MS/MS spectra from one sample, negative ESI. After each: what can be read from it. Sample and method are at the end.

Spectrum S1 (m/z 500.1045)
minor: 59.0138 / 71.0138 / 108.0220 / 123.0088 / 139.0402 [C7H7O3-] / 167.0357 / 438.1110. intermediate: 109.0295 [C6H5O2-] / 124.0166 [C6H4O3-•] / 125.0245 [C6H5O3-] / 297.0620 [C13H13O8-]. dominant: 61.9883 / 153.0194 [C7H5O4-] / 437.1087.
Interpretation: Level 4: C20H22NO14-. CE 27.5.

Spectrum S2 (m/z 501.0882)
minor: 67.0188 [C4H3O-] / 87.0087. intermediate: 173.0089 [C6H5O6-]. dominant: 111.0088 [C5H3O3-].
Interpretation: Tentative composition C20H21O15-. Estimated probability 0.73. CE 27.5.

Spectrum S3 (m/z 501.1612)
minor: 71.0138 / 73.0294 / 82.9541 / 101.0247 / 125.0244 / 153.0193 / 417.1047. intermediate: 59.0138 [C2H3O2-] / 101.0607 [C5H9O2-] / 109.0297 [C6H5O2-] / 399.0930 [C17H19O11-]. dominant: 108.0217 [C6H4O2-•] / 152.0115 [C7H4O4-•] / 501.1609 [precursor].
Interpretation: Likely formula C22H30O13 ([M-H]-, ion C22H29O13-). Estimated probability 0.98. CE 27.5.
Chance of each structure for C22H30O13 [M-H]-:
  CCC(C)C(=O)OCC1(O)COC(OC2C(Oc3ccc(O)c(C(=O)O)c3)OCC(O)C2O)C1O (in silico) (13%)
  none of these (87%)

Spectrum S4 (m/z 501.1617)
minor: 71.0137 / 125.0248 / 153.0194 [C7H5O4-]. intermediate: 59.0138 [C2H3O2-] / 109.0297 [C6H5O2-] / 399.0930 [C17H19O11-]. dominant: 101.0608 [C5H9O2-] / 108.0217 [C6H4O2-•] / 152.0115 [C7H4O4-•] / 501.1610 [precursor].
Interpretation: Likely formula C22H30O13 ([M-H]-, ion C22H29O13-). Estimated probability 0.98. CE 27.5.
Chance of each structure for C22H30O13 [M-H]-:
  CCC(C)C(=O)OCC1(O)COC(OC2C(Oc3ccc(O)c(C(=O)O)c3)OCC(O)C2O)C1O (in silico) (13%)
  none of these (87%)

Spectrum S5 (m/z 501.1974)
intermediate: 85.0295 [C4H5O2-] / 89.0244 [C3H5O3-] / 113.0245 [C5H5O3-] / 149.0971 [C10H13O-]. dominant: 59.0138 [C2H3O2-] / 71.0138 [C3H3O2-] / 101.0244 [C4H5O3-] / 165.0920 [C10H13O2-] / 309.1342 [C16H21O6-] / 327.1445 [C16H23O7-] / 369.1551 [C18H25O8-] / 441.1758 [C21H29O10- (loss of C2H4O2)] / 459.1867 [C21H31O11- (loss of C2H2O)] / 501.1961 [precursor].
Interpretation: The ion is C23H33O12-. Estimated probability 1.00. CE 27.5.

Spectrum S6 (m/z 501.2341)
minor: 71.0137 [C3H3O2-] / 73.0294 / 85.0294 / 113.0242 / 125.0246 / 397.2222 / 457.2526. intermediate: 101.0243 [C4H5O3-] / 415.2342 [C21H35O8- (loss of C3H2O3)]. dominant: 59.0138 [C2H3O2-].
Interpretation: Likely formula C24H38O11 ([M-H]-, ion C24H37O11-). Estimated probability 0.96. CE 27.5.

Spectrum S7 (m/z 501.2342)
minor: 83.0138 [C4H3O2-] / 87.0083 [C3H3O3-] / 89.0247 [C3H5O3-] / 397.2232 [C21H33O7-] / 458.2459. intermediate: 71.0138 [C3H3O2-] / 73.0295 [C3H5O2-] / 85.0295 [C4H5O2-] / 101.0245 [C4H5O3-] / 113.0244 [C5H5O3-] / 253.1812 / 415.2336 [C21H35O8- (loss of C3H2O3)]. dominant: 59.0138 [C2H3O2-] / 457.2440 [C23H37O9- (loss of CO2)].
Interpretation: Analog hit: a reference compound | C=C1C(OC2OC(CO)C(O)C(O)C2O)CC2C(C)(C)C(O)CCC2(C)C1CCC(C)=CCOC(=O)CC(=O)O | [M-H]- | delta -68.0626 | -C5H8. (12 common, 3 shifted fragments) Formula C24H38O11, [M-H]-. Likely change: a prenyl unit removed. The formula is firmer than the structure. CE 27.5.

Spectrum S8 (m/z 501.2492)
minor: 95.0139 [C5H3O2-] / 111.0090 [C5H3O3-] / 125.0242 [C6H5O3-] / 151.0038 / 152.0117 [C7H4O4-•] / 153.0191 [C7H5O4-] / 331.1916 [C20H27O4-]. intermediate: 123.0088 / 124.0166 [C6H4O3-•] / 137.0245 [C7H5O3-] / 139.0037 / 165.0188 [C8H5O4-] / 469.2232 [C27H33O7- (loss of CH4O)]. dominant: 501.2491 [precursor].
Interpretation: The ion is C28H37O8-. Likely class: Organooxygen compounds. Estimated probability 1.00. CE 27.5.

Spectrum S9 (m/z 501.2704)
minor: 71.0137 [C3H3O2-] / 89.0244 [C3H5O3-] / 125.0245. intermediate: 207.1023 [C12H15O3-]. dominant: 59.0138 [C2H3O2-].
Interpretation: Formula only (level 4): ion C25H41O10-; adduct uncertain. CE 27.5.

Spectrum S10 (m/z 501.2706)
minor: 339.2168. dominant: 59.0138 [C2H3O2-].
Interpretation: The ion is C25H41O10-. Estimated probability 0.98. CE 27.5.

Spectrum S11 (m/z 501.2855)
minor: 138.0324 [C7H6O3-•] / 151.0397 [C8H7O3-] / 152.0112 / 319.1907 [C19H27O4-] / 454.2342 / 486.2600. intermediate: 123.0088 / 124.0168 [C6H4O3-•] / 137.0245 [C7H5O3-] / 165.0191 [C8H5O4-] / 443.2433 [C26H35O6- (loss of C3H6O)]. dominant: 469.2592 [C28H37O6- (loss of CH4O)] / 471.2381 [C27H35O7- (loss of C2H6)] / 501.2857 [precursor].
Interpretation: The ion is C29H41O7-. Estimated probability 0.99. CE 27.5.

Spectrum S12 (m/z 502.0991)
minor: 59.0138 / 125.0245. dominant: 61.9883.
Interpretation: Precursor ion composition C23H20NO12-; no structure assigned. CE 27.5.

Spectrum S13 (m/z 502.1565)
minor: 60.0167 / 148.0894. intermediate: 176.0841 [C11H12O2-•]. dominant: 59.0138 [C2H3O2-] / 61.9883 / 191.1078 [C12H15O2-].
Interpretation: Precursor ion composition C21H28NO13-; no structure assigned. CE 27.5.

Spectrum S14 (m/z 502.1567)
intermediate: 73.0295 [C3H5O2-] / 85.0295 [C4H5O2-] / 93.0345 [C6H5O-] / 119.0350 [C4H7O4-] / 247.0813. dominant: 59.0138 [C2H3O2-] / 71.0138 [C3H3O2-] / 89.0244 [C3H5O3-] / 101.0245 [C4H5O3-] / 103.0401 [C4H7O3-] / 125.0245 [C6H5O3-] / 151.0400 [C8H7O3-] / 163.0611 [C6H11O5-] / 307.1031 [C12H19O9-].
Interpretation: Likely formula C20H27NO11 ([M+HCOO]-, ion C21H28NO13-). Estimated probability 0.84. CE 27.5.

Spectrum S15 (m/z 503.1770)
intermediate: 71.0138 [C3H3O2-] / 88.9881 [C2HO4-] / 101.0244 [C4H5O3-] / 109.0295 [C6H5O2-] / 113.0245 [C5H5O3-] / 139.0402 [C7H7O3-] / 443.1553 [C20H27O11- (loss of C2H4O2)] / 465.1029. dominant: 59.0138 [C2H3O2-] / 125.0245 [C6H5O3-] / 135.0816 [C9H11O-] / 153.0194 [C7H5O4-] / 179.0714 [C10H11O3-] / 503.1746 [precursor].
Interpretation: The ion is C22H31O13-. Estimated probability 0.99. CE 27.5.

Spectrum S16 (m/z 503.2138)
minor: 85.0296 [C4H5O2-] / 113.0244 [C5H5O3-]. intermediate: 61.9883 / 71.0138 [C3H3O2-] / 73.0294 [C3H5O2-] / 89.0245 [C3H5O3-] / 99.0088 [C4H3O3-] / 101.0244 [C4H5O3-] / 176.0844 [C11H12O2-•] / 191.1078 [C12H15O2-] / 371.1711 [C18H27O8-]. dominant: 59.0138 [C2H3O2-] / 209.1182 [C12H17O3-] / 503.2131 [precursor].
Interpretation: The ion is C23H35O12-. Estimated probability 0.99. CE 27.5.

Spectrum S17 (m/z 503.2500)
minor: 87.0087 [C3H3O3-] / 119.0348 / 161.0450 / 196.0609. intermediate: 71.0137 [C3H3O2-] / 73.0294 [C3H5O2-] / 85.0295 [C4H5O2-] / 89.0243 [C3H5O3-] / 101.0243 [C4H5O3-] / 113.0245 [C5H5O3-] / 399.2381 [C21H35O7-] / 417.2488 [C21H37O8- (loss of C3H2O3)] / 503.2563. dominant: 59.0138 [C2H3O2-].
Interpretation: Likely formula C24H40O11 ([M-H]-, ion C24H39O11-). Estimated probability 0.93. CE 27.5.

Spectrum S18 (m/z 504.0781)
minor: 105.0346 / 137.0244 / 269.0459. intermediate: 57.0344 [C3H5O-] / 161.0244 [C9H5O3-] / 287.0558 [C15H11O6-] / 305.0659 [C15H13O7-] / 441.0821. dominant: 61.9883 / 109.0295 [C6H5O2-] / 125.0244 [C6H5O3-] / 153.0193 [C7H5O4-].
Interpretation: The ion is best explained as C22H18NO13-. CE 27.5.

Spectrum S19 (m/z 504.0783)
minor: 123.0451 / 151.0405 [C8H7O3-] / 203.0718 [C12H11O3-] / 271.0616 [C15H11O5-]. intermediate: 61.9883 / 137.0246 [C7H5O3-] / 161.0247 [C9H5O3-] / 245.0821 [C14H13O4-]. dominant: 109.0295 [C6H5O2-] / 125.0244 [C6H5O3-] / 153.0193 [C7H5O4-] / 169.0142 [C7H5O5-] / 289.0717 [C15H13O6-] / 441.0823.
Interpretation: The ion is C22H18NO13-. Estimated probability 0.93. CE 27.5.

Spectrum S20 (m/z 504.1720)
minor: 286.0646. intermediate: 109.0297 [C6H5O2-]. dominant: 108.0217 [C6H4O2-•] / 152.0115 [C7H4O4-•] / 153.0194 [C7H5O4-] / 285.0615 [C12H13O8-].
Interpretation: Formula only (level 4): ion C21H30NO13-; adduct uncertain. CE 27.5.

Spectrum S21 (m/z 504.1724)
intermediate: 122.0374 / 178.0999. dominant: 61.9883 / 193.1232 [C12H17O2-].
Interpretation: Level 4: C21H30NO13-. CE 27.5.

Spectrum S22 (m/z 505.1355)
intermediate: 71.0138 [C3H3O2-] / 88.9881 [C2HO4-] / 101.0245 [C4H5O3-] / 125.0243 [C6H5O3-] / 173.0609 [C11H9O2-] / 203.0712 [C12H11O3-] / 207.0661 [C11H11O4-] / 269.0663 [C12H13O7-] / 313.1655 / 445.2052. dominant: 59.0138 [C2H3O2-] / 163.0764 [C10H11O2-] / 191.0713 [C11H11O3-] / 235.0610 [C12H11O5-].
Interpretation: Likely formula C24H26O12 ([M-H]-, ion C24H25O12-). Estimated probability 0.80. CE 27.5.

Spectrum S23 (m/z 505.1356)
intermediate: 59.0138 [C2H3O2-] / 71.0138 [C3H3O2-] / 88.9881 [C2HO4-] / 89.0245 [C3H5O3-] / 101.0244 [C4H5O3-] / 125.0245 [C6H5O3-] / 173.0607 [C11H9O2-] / 207.0662 [C11H11O4-] / 269.0665 [C12H13O7-] / 313.1654 / 445.2061. dominant: 163.0764 [C10H11O2-] / 191.0713 [C11H11O3-] / 235.0610 [C12H11O5-].
Interpretation: Likely formula C24H26O12 ([M-H]-, ion C24H25O12-). Estimated probability 0.80. CE 27.5.

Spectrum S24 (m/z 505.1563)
minor: 87.0087 / 89.0244 / 101.0245 / 115.0402 / 138.0324 / 182.0218 / 505.1569 [precursor]. intermediate: 59.0138 [C2H3O2-] / 71.0138 [C3H3O2-] / 73.0294 [C3H5O2-] / 239.0559 [C11H11O6-]. dominant: 121.0295 [C7H5O2-] / 153.0557 [C8H9O3-] / 197.0454 [C9H9O5-].
Interpretation: The ion is C21H29O14-. Estimated probability 1.00. CE 27.5.

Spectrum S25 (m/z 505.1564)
intermediate: 95.0503 [C6H7O-]. dominant: 137.0609 [C8H9O2-] / 181.0507 [C9H9O4-] / 343.1034 [C15H19O9-] / 505.1566 [precursor].
Interpretation: The ion is C21H29O14-. Estimated probability 1.00. CE 27.5.

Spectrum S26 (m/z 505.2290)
intermediate: 73.0294 [C3H5O2-] / 85.0295 [C4H5O2-] / 99.0086 [C4H3O3-] / 113.0244 [C5H5O3-] / 161.0455 [C6H9O5-]. dominant: 59.0138 [C2H3O2-] / 71.0138 [C3H3O2-] / 89.0244 [C3H5O3-] / 101.0244 [C4H5O3-] / 131.0350 [C5H7O4-] / 149.0455 [C5H9O5-] / 191.0560 [C7H11O6-] / 313.1654 [C16H25O6-] / 445.2068 [C21H33O10- (loss of C2H4O2)].
Interpretation: The ion is C23H37O12-. Estimated probability 1.00. CE 27.5.

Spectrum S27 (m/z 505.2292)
intermediate: 85.0295 [C4H5O2-] / 113.0245 [C5H5O3-] / 131.0351 [C5H7O4-] / 161.0452 [C6H9O5-] / 191.0559 [C7H11O6-]. dominant: 59.0137 [C2H3O2-] / 71.0138 [C3H3O2-] / 73.0294 [C3H5O2-] / 89.0244 [C3H5O3-] / 99.0088 [C4H3O3-] / 101.0244 [C4H5O3-] / 149.0455 [C5H9O5-] / 313.1654 [C16H25O6-] / 445.2074 [C21H33O10- (loss of C2H4O2)].
Interpretation: The ion is C23H37O12-. Estimated probability 1.00. CE 27.5.
Chance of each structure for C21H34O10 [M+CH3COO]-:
  CC1(C)C2C=C(COC3OC(COC4OCC(O)(CO)C4O)C(O)C(O)C3O)CC1C2 (10%)
  none of these (90%)

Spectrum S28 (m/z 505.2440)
intermediate: 95.0139 [C5H3O2-] / 96.9601 / 137.0243 [C7H5O3-] / 331.2270 [C21H31O3-] / 359.2234 [C22H31O4-] / 385.2387 [C24H33O4-] / 401.2326 [C24H33O5-] / 433.2585 [C25H37O6- (loss of C2O3)]. dominant: 123.0089 / 165.0194 [C8H5O4-] / 429.2276 [C25H33O6- (loss of C2H4O3)] / 461.2548 [C26H37O7- (loss of CO2)] / 473.2175 [C26H33O8- (loss of CH4O)] / 505.2443 [precursor].
Interpretation: Tentative composition C27H37O9-. Estimated probability 0.84. CE 27.5.

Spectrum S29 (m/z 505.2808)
intermediate: 75.0087 [C2H3O3-] / 85.0295 [C4H5O2-] / 113.0245 [C5H5O3-] / 418.2730 [C25H38O5-•] / 443.2807 [C27H39O5- (loss of CH2O3)] / 446.2680 [C26H38O6-•]. dominant: 123.0452 [C7H7O2-] / 151.0401 [C8H7O3-] / 255.2329 [C16H31O2-] / 375.2540 [C23H35O4-] / 387.2543 [C24H35O4-] / 414.2411 [C25H34O5-•] / 429.2644 [C26H37O5- (loss of C2H4O3)] / 461.2903 [C27H41O6- (loss of CO2)].
Interpretation: Tentative composition C28H41O8-. Estimated probability 0.84. CE 27.5.

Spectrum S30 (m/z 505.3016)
minor: 72.9930 [C2HO3-] / 89.0244 [C3H5O3-] / 95.0137 [C5H3O2-] / 175.0247. intermediate: 59.0137 [C2H3O2-] / 71.0138 [C3H3O2-] / 75.0087 [C2H3O3-] / 85.0294 [C4H5O2-] / 87.0086 [C3H3O3-] / 99.0087 [C4H3O3-] / 113.0244 [C5H5O3-] / 249.0615 [C9H13O8-]. dominant: 255.2328 [C16H31O2-] / 505.3022 [precursor].
Interpretation: Likely formula C25H46O10 ([M-H]-, ion C25H45O10-). Likely class: Fatty Acyls. Estimated probability 0.99. CE 27.5.
Chance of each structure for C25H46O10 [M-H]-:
  CCCCCCCCCCCCCCCC(=O)OCC(O)COC1OC(C(=O)O)C(O)C(O)C1O (in silico) (9%)
  CCCCCCCCCCCCCCCC(=O)OCC(CO)OC1OC(C(=O)O)C(O)C(O)C1O (in silico) (5%)
  none of these (86%)

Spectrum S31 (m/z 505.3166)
minor: 68.9957 / 162.8385 / 163.0401 [C9H7O3-] / 177.0551 [C10H9O3-] / 265.1812 [C16H25O3-] / 319.1907 [C19H27O4-] / 443.2792 [C27H39O5- (loss of C2H6O2)]. intermediate: 112.9857 / 123.0089 / 149.0245 [C8H5O3-] / 293.1759 [C17H25O4-] / 433.2961 [C26H41O5- (loss of C3H4O2)]. dominant: 461.2907 [C27H41O6- (loss of C2H4O)] / 505.3170 [precursor].
Interpretation: The ion is C29H45O7-. Estimated probability 0.91. CE 27.5.

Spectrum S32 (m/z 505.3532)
minor: 141.0920 [C8H13O2-] / 143.1080 [C8H15O2-] / 309.2589 [C23H33-] / 343.3000 [C24H39O-]. intermediate: 71.0502 [C4H7O-] / 78.9590 / 99.0451 [C5H7O2-] / 152.9958 / 275.2380 [C19H31O-] / 277.2171 [C18H29O2-] / 325.2897 [C24H37-] / 443.3545 [C29H47O3- (loss of CH2O3)] / 459.3474 [C29H47O4- (loss of CH2O2)]. dominant: 505.3533 [precursor].
Interpretation: The ion is C30H49O6-. Estimated probability 0.98. CE 27.5.

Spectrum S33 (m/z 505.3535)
intermediate: 71.0503 [C4H7O-] / 95.0139 [C5H3O2-] / 124.0170 [C6H4O3-•] / 137.0243 [C7H5O3-] / 165.0194 [C8H5O4-] / 325.2913 [C24H37-] / 331.2272 [C21H31O3-] / 359.2234 [C22H31O4-] / 429.2287 / 443.3538 [C29H47O3- (loss of CH2O3)] / 473.2164. dominant: 123.0088 / 461.2538 / 505.3535 [precursor].
Interpretation: The ion is C30H49O6-. Estimated probability 0.93. CE 27.5.

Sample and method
Source given for the study: Ardisia japonica
MS platform: Q Exactive
Data set: Reference metabolome of Ardisia japonica, several tissues, redundant spectra removed
